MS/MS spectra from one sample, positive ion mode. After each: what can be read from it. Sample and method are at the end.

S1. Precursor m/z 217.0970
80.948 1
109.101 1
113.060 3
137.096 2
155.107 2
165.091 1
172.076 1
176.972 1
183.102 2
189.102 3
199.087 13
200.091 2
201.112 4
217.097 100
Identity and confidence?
Composition C12H13N2O2+; not identified further. RT 170 s.
Structure candidates for C12H12N2O2 [M+H]+, most likely first: 2-[(E)-hydroxyiminomethyl]-5,7-dimethylquinolin-8-ol, Cc1cc(C)c2ccc(C=NO)nc2c1O 0.13 | none of these 0.87
Fragment ions: 217.097 C12H13N2O2+ precursor | 199.087 C12H11N2O+ (H2O lost) | 189.102 C11H13N2O+ (CO lost) | 172.076 C11H10NO+ (CH3NO lost) | 113.060 C6H9O2+

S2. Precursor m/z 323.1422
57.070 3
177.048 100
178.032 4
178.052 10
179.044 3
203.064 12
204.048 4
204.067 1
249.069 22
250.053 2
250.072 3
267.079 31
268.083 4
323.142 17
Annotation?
C16H23N2O3S+; most likely C16H22N2O3S as [M+H]+. No structure assigned. RT 171 s.
Fragment ions: 323.142 C16H23N2O3S+ precursor | 267.079 C12H15N2O3S+ (C4H8 lost) | 249.069 C12H13N2O2S+ (C4H10O lost) | 203.064 C11H11N2S+ | 178.032 C9H8NOS+ | 177.048 C9H9N2S+

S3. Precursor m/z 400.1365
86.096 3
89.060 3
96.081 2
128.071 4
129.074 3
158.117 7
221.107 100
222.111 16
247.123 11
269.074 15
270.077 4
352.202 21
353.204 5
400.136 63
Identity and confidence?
No annotation. RT 171 s.

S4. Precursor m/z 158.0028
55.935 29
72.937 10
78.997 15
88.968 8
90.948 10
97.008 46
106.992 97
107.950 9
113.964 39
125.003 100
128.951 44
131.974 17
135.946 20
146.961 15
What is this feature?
Not annotated. RT 174 s.

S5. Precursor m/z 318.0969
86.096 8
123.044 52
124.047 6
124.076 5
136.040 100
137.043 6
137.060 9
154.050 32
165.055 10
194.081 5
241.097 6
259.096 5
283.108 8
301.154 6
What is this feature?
C16H16NO6+; most likely C16H15NO6 as [M+H]+. No structure assigned. RT 174 s.
Fragment ions: 259.096 C15H15O4+ (CHNO2 lost) | 194.081 C10H12NO3+ | 165.055 C9H9O3+ | 154.050 C7H8NO3+ | 137.060 C8H9O2+ | 136.040 C7H6NO2+ | 124.076 C7H10NO+ | 123.044 C7H7O2+

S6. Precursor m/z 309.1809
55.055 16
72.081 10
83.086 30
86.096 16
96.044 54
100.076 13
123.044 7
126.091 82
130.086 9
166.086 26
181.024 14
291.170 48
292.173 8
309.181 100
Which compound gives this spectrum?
Composition C16H25N2O4+; not identified further. RT 176 s.
Fragment ions: 309.181 C16H25N2O4+ precursor | 291.170 C16H23N2O3+ (H2O lost) | 181.024 C7H5N2O4+ | 166.086 C9H12NO2+ | 130.086 C6H12NO2+ | 126.091 C7H12NO+ | 123.044 C7H7O2+ | 100.076 C5H10NO+ | 96.044 C5H6NO+ | 86.096 C5H12N+ | 83.086 C6H11+ | 72.081 C4H10N+ | 55.055 C4H7+

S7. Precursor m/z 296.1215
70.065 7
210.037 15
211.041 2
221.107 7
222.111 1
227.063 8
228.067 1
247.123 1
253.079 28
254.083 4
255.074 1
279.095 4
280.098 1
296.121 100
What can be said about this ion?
C17H17N3S, [M+H]+, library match (level 2). SMILES c1ccc2c(c1)N=C(N1CCNCC1)c1ccccc1S2 No standard was run, so an isomer is possible. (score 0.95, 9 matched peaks). RT 179 s.
Fragment ions: 296.121 C17H18N3S+ precursor | 279.095 C17H15N2S+ (NH3 lost) | 253.079 C15H13N2S+ (C2H5N lost) | 247.123 C17H15N2+ (H3NS lost) | 227.063 C13H11N2S+ (C4H7N lost) | 221.107 C15H13N2+ (C2H5NS lost) | 210.037 C13H8NS+ (piece *C1=Nc2ccccc2Sc2ccccc21) | 70.065 C4H8N+

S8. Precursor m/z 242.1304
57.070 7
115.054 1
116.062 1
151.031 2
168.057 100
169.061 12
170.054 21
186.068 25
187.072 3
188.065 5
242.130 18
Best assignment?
[M+H]+ of C13H20ClNO: threo-Dihydrobupropion, CC(NC(C)(C)C)C(O)c1cccc(Cl)c1. RT 179 s.
Structure candidates for C13H20ClNO [M+H]+, most likely first: threo-Dihydrobupropion, CC(NC(C)(C)C)C(O)c1cccc(Cl)c1 0.96 | none of these 0.04
Fragment ions: 242.130 C13H21ClNO+ precursor | 186.068 C9H13ClNO+ (piece *NC(C)C(O)c1cccc(Cl)c1) | 168.057 C9H11ClN+ (C4H10O lost) | 57.070 C4H9+ (piece *C(C)(C)C)

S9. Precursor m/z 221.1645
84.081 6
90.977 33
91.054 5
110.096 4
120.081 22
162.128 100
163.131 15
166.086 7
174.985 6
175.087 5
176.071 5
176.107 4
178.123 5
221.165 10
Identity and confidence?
Composition C13H21N2O+; not identified further. RT 181 s.
Structure candidates for C13H20N2O [M+H]+, most likely first: 3-(1-phenylpropan-2-ylamino)butanamide, CC(CC(N)=O)NC(C)Cc1ccccc1 0.17 | none of these 0.83
Fragment ions: 221.165 C13H21N2O+ precursor | 178.123 C11H16NO+ (C2H5N lost) | 176.107 C11H14NO+ (C2H7N lost) | 162.128 C11H16N+ (C2H5NO lost) | 120.081 C8H10N+ | 110.096 C7H12N+ | 91.054 C7H7+ | 84.081 C5H10N+

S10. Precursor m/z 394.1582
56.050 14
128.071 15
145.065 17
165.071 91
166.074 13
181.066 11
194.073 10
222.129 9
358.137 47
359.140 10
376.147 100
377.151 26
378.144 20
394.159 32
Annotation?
C21H26ClFNO3+; most likely C21H25ClFNO3 as [M+H]+. No structure assigned. RT 182 s.
Structure candidates for C21H25ClFNO3 [M+H]+, most likely first: Oc1cc(C(O)CCCN2CCC(O)(c3ccc(Cl)cc3)CC2)ccc1F (in silico) 0.11 | OC(CC(O)c1ccc(F)cc1)CN1CCC(O)(c2ccc(Cl)cc2)CC1 (in silico) 0.07 | none of these 0.82
Fragment ions: 394.159 C21H26ClFNO3+ precursor | 376.147 C21H24ClFNO2+ (H2O lost) | 358.137 C21H22ClFNO+ (2 H2O lost) | 222.129 C13H17FNO+ | 194.073 C11H13ClN+ | 181.066 C10H10FO2+ | 165.071 C10H10FO+ | 145.065 C10H9O+ | 128.071 C6H10NO2+ | 56.050 C3H6N+

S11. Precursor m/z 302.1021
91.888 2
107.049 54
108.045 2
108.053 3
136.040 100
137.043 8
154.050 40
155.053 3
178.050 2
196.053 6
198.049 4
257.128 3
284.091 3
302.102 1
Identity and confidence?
C16H16NO5+; most likely C16H15NO5 as [M+H]+. No structure assigned. RT 187 s.
Fragment ions: 302.102 C16H16NO5+ precursor | 154.050 C7H8NO3+ | 136.040 C7H6NO2+ | 107.049 C7H7O+

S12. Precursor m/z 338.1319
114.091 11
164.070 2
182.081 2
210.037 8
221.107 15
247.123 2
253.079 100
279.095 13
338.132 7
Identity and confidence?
C19H20N3OS+; most likely C19H19N3OS as [M+H]+. No structure assigned. RT 187 s.
Structure candidates for C19H19N3OS [M+H]+, most likely first: O=CCN1CCN(C2=Nc3ccccc3Sc3ccccc32)CC1 0.20 | none of these 0.80
Fragment ions: 338.132 C19H20N3OS+ precursor | 279.095 C17H15N2S+ (C2H5NO lost) | 253.079 C15H13N2S+ (C4H7NO lost) | 221.107 C15H13N2+ | 210.037 C13H8NS+ | 114.091 C6H12NO+

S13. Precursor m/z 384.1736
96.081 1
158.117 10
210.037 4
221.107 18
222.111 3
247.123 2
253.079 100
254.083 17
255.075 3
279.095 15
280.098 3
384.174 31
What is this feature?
[M+H]+, C21H25N3O2S, OCCOCCN1CCN(C2=Nc3ccccc3Sc3ccccc32)CC1, Quetiapine [level 2]. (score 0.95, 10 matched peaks). RT 192 s.
Fragment ions: 384.174 C21H26N3O2S+ precursor | 279.095 C17H15N2S+ | 253.079 C15H13N2S+ | 247.123 C17H15N2+ | 221.107 C15H13N2+ | 210.037 C13H8NS+ (piece *C1=Nc2ccccc2Sc2ccccc21) | 158.117 C8H16NO2+

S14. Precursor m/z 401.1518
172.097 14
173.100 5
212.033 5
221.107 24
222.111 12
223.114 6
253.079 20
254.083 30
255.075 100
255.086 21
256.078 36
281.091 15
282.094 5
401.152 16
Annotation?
Not annotated. RT 193 s.

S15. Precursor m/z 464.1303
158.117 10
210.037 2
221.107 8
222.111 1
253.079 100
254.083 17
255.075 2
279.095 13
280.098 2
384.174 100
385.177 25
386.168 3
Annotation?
C21H26N3O5S2+; most likely C21H25N3O5S2 as [M+H]+. No structure assigned. Likely class: Benzothiazepines. RT 193 s.
Structure candidates for C21H25N3O5S2 [M+H]+, most likely first: O=S(=O)(O)OCCOCCN1CCN(C2=Nc3ccccc3Sc3ccccc32)CC1 (in silico) 0.24 | none of these 0.76
Fragment ions: 384.174 C21H26N3O2S+ (SO3 lost) | 279.095 C17H15N2S+ | 253.079 C15H13N2S+ | 221.107 C15H13N2+ | 158.117 C8H16NO2+

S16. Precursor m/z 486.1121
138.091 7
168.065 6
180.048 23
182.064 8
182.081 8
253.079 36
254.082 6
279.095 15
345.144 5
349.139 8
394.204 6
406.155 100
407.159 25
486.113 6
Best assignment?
C21H25N3NaO5S2+; most likely C21H25N3O5S2 as [M+Na]+. No structure assigned. This ion alone may not settle the call. RT 193 s.
Fragment ions: 486.113 C21H25N3NaO5S2+ precursor | 406.155 C21H25N3NaO2S+ (SO3 lost) | 345.144 C18H21N2O5+ | 182.081 C9H12NO3+ | 182.064 C9H12NOS+ | 180.048 C9H10NOS+ | 168.065 C8H10NO3+ | 138.091 C8H12NO+

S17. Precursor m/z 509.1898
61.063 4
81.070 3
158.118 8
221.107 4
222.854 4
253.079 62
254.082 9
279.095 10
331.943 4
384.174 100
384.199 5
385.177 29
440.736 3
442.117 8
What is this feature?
No annotation. RT 194 s.

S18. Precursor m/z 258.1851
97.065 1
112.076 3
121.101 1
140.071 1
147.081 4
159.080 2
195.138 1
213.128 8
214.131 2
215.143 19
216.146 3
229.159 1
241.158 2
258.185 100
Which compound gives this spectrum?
C17H24NO+; most likely C17H23NO as [M+H]+. No structure assigned. RT 197 s.
Structure candidates for C17H23NO [M+H]+, most likely first: 3-Methoxymorphinan, COc1ccc2c(c1)C13CCCCC1C(C2)NCC3 0.52 | COc1ccc2c(c1)C13CCCCC1(CCN3)CC2 0.05 | Cc1cc(O)cc2c1CC1NCCC23CCCCC13 0.04 | Cc1c(O)ccc2c1CC1NCCC23CCCCC13 0.03 | none of these 0.36
Fragment ions: 258.185 C17H24NO+ precursor | 241.158 C17H21O+ (NH3 lost) | 229.159 C16H21O+ (CH3N lost) | 215.143 C15H19O+ (C2H5N lost) | 213.128 C15H17O+ (C2H7N lost) | 159.080 C11H11O+ (C6H13N lost) | 147.081 C10H11O+ | 121.101 C9H13+ | 112.076 C6H10NO+ | 97.065 C6H9O+

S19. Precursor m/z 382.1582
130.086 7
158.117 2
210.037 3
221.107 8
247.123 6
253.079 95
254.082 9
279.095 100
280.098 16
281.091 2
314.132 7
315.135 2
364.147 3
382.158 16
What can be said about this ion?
C21H24N3O2S+; most likely C21H23N3O2S as [M+H]+. No structure assigned. Likely class: Benzothiazepines. RT 199 s.
Fragment ions: 382.158 C21H24N3O2S+ precursor | 314.132 C17H20N3OS+ (C4H4O lost) | 279.095 C17H15N2S+ | 253.079 C15H13N2S+ | 247.123 C17H15N2+ | 221.107 C15H13N2+ | 130.086 C6H12NO2+

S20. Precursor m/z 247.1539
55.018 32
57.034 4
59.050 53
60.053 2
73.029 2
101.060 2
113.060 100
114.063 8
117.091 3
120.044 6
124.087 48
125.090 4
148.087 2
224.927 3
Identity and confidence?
C12H23O5+; most likely C12H22O5 as [M+H]+. No structure assigned. RT 200 s.
Fragment ions: 113.060 C6H9O2+ | 59.050 C3H7O+ | 55.018 C3H3O+

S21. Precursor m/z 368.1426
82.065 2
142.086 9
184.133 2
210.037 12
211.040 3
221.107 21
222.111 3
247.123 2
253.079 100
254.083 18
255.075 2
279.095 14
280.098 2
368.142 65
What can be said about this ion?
C20H22N3O2S+; most likely C20H21N3O2S as [M+H]+. No structure assigned. RT 205 s.
Structure candidates for C20H21N3O2S [M+H]+, most likely first: O=C(O)CCN1CCN(C2=Nc3ccccc3Sc3ccccc32)CC1 0.36 | COC(=O)CN1CCN(C2=Nc3ccccc3Sc3ccccc32)CC1 (in silico) 0.14 | none of these 0.50
Fragment ions: 368.142 C20H22N3O2S+ precursor | 279.095 C17H15N2S+ (C3H7NO2 lost) | 253.079 C15H13N2S+ | 221.107 C15H13N2+ | 210.037 C13H8NS+ | 142.086 C7H12NO2+

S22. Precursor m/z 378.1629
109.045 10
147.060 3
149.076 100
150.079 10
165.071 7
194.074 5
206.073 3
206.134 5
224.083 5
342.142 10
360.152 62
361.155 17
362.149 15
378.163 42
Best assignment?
[M+H]+ of C21H25ClFNO2. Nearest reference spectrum Reduced haloperidol, OC(CCCN1CCC(O)(c2ccc(Cl)cc2)CC1)c1ccc(F)cc1; the fit is partial, so an isomer is as likely. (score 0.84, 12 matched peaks). RT 205 s.
Fragment ions: 378.163 C21H26ClFNO2+ precursor | 360.152 C21H24ClFNO+ (H2O lost) | 206.134 C13H17FN+ | 206.073 C12H13ClN+ | 165.071 C10H10FO+ | 149.076 C10H10F+ | 147.060 C10H8F+ | 109.045 C7H6F+

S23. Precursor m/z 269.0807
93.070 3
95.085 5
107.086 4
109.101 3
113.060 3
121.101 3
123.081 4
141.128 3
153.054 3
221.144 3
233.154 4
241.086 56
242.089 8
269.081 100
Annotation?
Composition C16H13O4+; not identified further. RT 208 s.
Structure candidates for C16H12O4 [M+H]+, most likely first: Cc1coc2c1C(=O)C(=O)c1c-2ccc2c1COCC2 0.04 | 3,6-dihydroxy-1,7-dimethylphenanthrene-9,10-dione, Cc1cc2c(cc1O)-c1cc(O)cc(C)c1C(=O)C2=O 0.03 | COc1c2cccc(C)c2c(C=O)c2c(C=O)coc12 0.03 | none of these 0.90
Fragment ions: 269.081 C16H13O4+ precursor | 241.086 C15H13O3+ (CO lost) | 153.054 C8H9O3+

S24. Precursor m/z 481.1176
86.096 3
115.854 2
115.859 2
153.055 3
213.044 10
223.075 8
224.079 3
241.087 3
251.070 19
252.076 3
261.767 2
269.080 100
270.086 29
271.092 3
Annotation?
Unknown. RT 210 s.

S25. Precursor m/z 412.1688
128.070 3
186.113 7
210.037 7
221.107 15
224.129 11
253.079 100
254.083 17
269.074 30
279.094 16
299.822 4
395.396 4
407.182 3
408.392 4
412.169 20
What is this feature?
C22H26N3O3S+; most likely C22H25N3O3S as [M+H]+. No structure assigned. Likely class: Benzothiazepines. RT 212 s.
Structure candidates for C22H25N3O3S [M+H]+, most likely first: O=C(O)COCCCN1CCN(C2=Nc3ccccc3Sc3ccccc32)CC1 (in silico) 0.10 | COC(=O)COCCN1CCN(C2=Nc3ccccc3Sc3ccccc32)CC1 (in silico) 0.07 | O=C(O)CCOCCN1CCN(C2=Nc3ccccc3Sc3ccccc32)CC1 (in silico) 0.03 | none of these 0.80
Fragment ions: 412.169 C22H26N3O3S+ precursor | 269.074 C15H13N2OS+ | 253.079 C15H13N2S+ | 224.129 C12H18NO3+ | 221.107 C15H13N2+ | 210.037 C13H8NS+ | 186.113 C9H16NO3+

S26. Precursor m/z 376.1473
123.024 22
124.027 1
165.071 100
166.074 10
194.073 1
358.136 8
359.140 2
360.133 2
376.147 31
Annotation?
Putatively Haloperidol (C21H23ClFNO2, [M+H]+): C1CN(CCCC(=O)c2ccc(F)cc2)CCC1(O)c1ccc(Cl)cc1. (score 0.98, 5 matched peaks). RT 213 s.
Fragment ions: 376.147 C21H24ClFNO2+ precursor | 358.136 C21H22ClFNO+ (H2O lost) | 165.071 C10H10FO+ (piece *CCCC(=O)c1ccc(F)cc1) | 123.024 C7H4FO+ (piece *C(=O)c1ccc(F)cc1)

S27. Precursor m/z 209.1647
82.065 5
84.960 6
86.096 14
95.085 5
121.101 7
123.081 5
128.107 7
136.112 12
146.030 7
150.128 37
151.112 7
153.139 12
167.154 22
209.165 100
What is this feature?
C12H21N2O+; most likely C12H20N2O as [M+H]+. No structure assigned. RT 214 s.
Fragment ions: 209.165 C12H21N2O+ precursor | 167.154 C10H19N2+ (C2H2O lost) | 153.139 C9H17N2+ (C3H4O lost) | 151.112 C10H15O+ (C2H6N2 lost) | 150.128 C10H16N+ (C2H5NO lost) | 136.112 C9H14N+ (C3H7NO lost) | 128.107 C7H14NO+ (C5H7N lost) | 123.081 C8H11O+ (C4H10N2 lost) | 121.101 C9H13+ (C3H8N2O lost) | 95.085 C7H11+ | 86.096 C5H12N+ | 82.065 C5H8N+

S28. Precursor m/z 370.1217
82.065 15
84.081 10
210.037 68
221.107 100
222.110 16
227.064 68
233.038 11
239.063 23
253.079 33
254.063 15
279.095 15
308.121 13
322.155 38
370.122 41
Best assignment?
C19H20N3O3S+; most likely C19H19N3O3S as [M+H]+. No structure assigned. RT 216 s.
Structure candidates for C19H19N3O3S [M+H]+, most likely first: O=C(O)C[N+]1([O-])CCN(C2=Nc3ccccc3Sc3ccccc32)CC1 (in silico) 0.19 | none of these 0.81
Fragment ions: 370.122 C19H20N3O3S+ precursor | 322.155 C19H20N3O2+ (OS lost) | 308.121 C18H18N3S+ (CH2O3 lost) | 279.095 C17H15N2S+ (C2H5NO3 lost) | 254.063 C15H12NOS+ | 253.079 C15H13N2S+ | 239.063 C14H11N2S+ | 233.038 C11H9N2O2S+ | 227.064 C13H11N2S+ | 221.107 C15H13N2+ | 210.037 C13H8NS+ | 84.081 C5H10N+ | 82.065 C5H8N+

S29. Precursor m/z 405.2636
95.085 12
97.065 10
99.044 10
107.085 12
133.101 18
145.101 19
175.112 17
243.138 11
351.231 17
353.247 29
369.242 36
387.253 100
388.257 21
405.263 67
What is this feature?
Composition C24H37O5+; not identified further. RT 218 s.
Fragment ions: 405.263 C24H37O5+ precursor | 387.253 C24H35O4+ (H2O lost) | 369.242 C24H33O3+ (2 H2O lost) | 351.231 C24H31O2+ (3 H2O lost) | 243.138 C16H19O2+ | 175.112 C12H15O+ | 145.101 C11H13+ | 133.101 C10H13+ | 107.085 C8H11+ | 99.044 C5H7O2+ | 97.065 C6H9O+ | 95.085 C7H11+

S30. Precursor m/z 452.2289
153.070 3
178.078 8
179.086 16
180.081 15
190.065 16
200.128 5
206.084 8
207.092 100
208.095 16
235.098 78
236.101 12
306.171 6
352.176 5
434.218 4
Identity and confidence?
C24H29N5O4, seen as [M+H]+. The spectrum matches Valeryl-4-hydroxyvalsartan, OC(=O)C(C(C)C)N(Cc1ccc(-c2ccccc2-c2nn[nH]n2)cc1)C(=O)CCC(C)O (MSI level 2). Stereochemistry is not determined. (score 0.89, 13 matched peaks). RT 222 s.
Fragment ions: 434.218 C24H28N5O3+ (H2O lost) | 352.176 C19H22N5O2+ | 306.171 C18H20N5+ | 235.098 C14H11N4+ (piece *Cc1ccc(-c2ccccc2-c2nn[nH]n2)cc1) | 207.092 C14H11N2+ | 200.128 C10H18NO3+ | 190.065 C14H8N+ | 180.081 C13H10N+ | 179.086 C14H11+

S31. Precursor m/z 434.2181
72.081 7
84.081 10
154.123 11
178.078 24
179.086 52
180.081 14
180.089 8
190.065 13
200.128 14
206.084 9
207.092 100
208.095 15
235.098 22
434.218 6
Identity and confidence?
Composition C24H28N5O3+; not identified further. RT 222 s.
Structure candidates, most likely first: Valeryl-4-hydroxyvalsartan, CC(O)CCC(=O)N(Cc1ccc(-c2ccccc2-c2nn[nH]n2)cc1)C(C(=O)O)C(C)C as [M+H-H2O]+ 0.30 | C=CCCC(=O)N(Cc1ccc(-c2ccccc2-c2nn[nH]n2)cc1)C(C(=O)O)C(C)C as [M+H]+ 0.14 | none of these 0.56
Fragment ions: 434.218 C24H28N5O3+ precursor | 235.098 C14H11N4+ | 207.092 C14H11N2+ | 200.128 C10H18NO3+ | 190.065 C14H8N+ | 180.081 C13H10N+ | 179.086 C14H11+ | 178.078 C14H10+• | 154.123 C9H16NO+ | 84.081 C5H10N+ | 72.081 C4H10N+

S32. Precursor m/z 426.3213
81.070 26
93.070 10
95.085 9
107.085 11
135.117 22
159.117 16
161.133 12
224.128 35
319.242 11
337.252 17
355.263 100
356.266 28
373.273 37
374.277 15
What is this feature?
Composition C24H44NO5+; not identified further. Likely class: Steroids and steroid derivatives. RT 230 s.
Fragment ions: 373.273 C24H37O3+ (2 H2O + NH3 lost) | 355.263 C24H35O2+ (H9NO3 lost) | 337.252 C24H33O+ (H11NO4 lost) | 224.128 C12H18NO3+ | 161.133 C12H17+ | 159.117 C12H15+ | 135.117 C10H15+ | 107.085 C8H11+ | 95.085 C7H11+ | 93.070 C7H9+ | 81.070 C6H9+

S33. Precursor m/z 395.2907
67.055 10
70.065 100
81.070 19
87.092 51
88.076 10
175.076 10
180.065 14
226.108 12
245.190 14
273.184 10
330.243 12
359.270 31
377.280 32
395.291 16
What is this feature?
C22H39N2O4+; most likely C22H38N2O4 as [M+H]+. No structure assigned. RT 230 s.
Fragment ions: 395.291 C22H39N2O4+ precursor | 377.280 C22H37N2O3+ (H2O lost) | 359.270 C22H35N2O2+ (2 H2O lost) | 330.243 C21H32NO2+ (CH7NO2 lost) | 245.190 C17H25O+ | 226.108 C11H16NO4+ | 180.065 C9H10NO3+ | 175.076 C11H11O2+ | 88.076 C4H10NO+ | 87.092 C4H11N2+ | 81.070 C6H9+ | 70.065 C4H8N+ | 67.055 C5H7+

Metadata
Species: Homo sapiens
Instrument: Q Exactive
Material: stool
Method: positive mode, Q Exactive
Clinical group: schizophrenia
Data set: Schizophrenia and aging study
Repository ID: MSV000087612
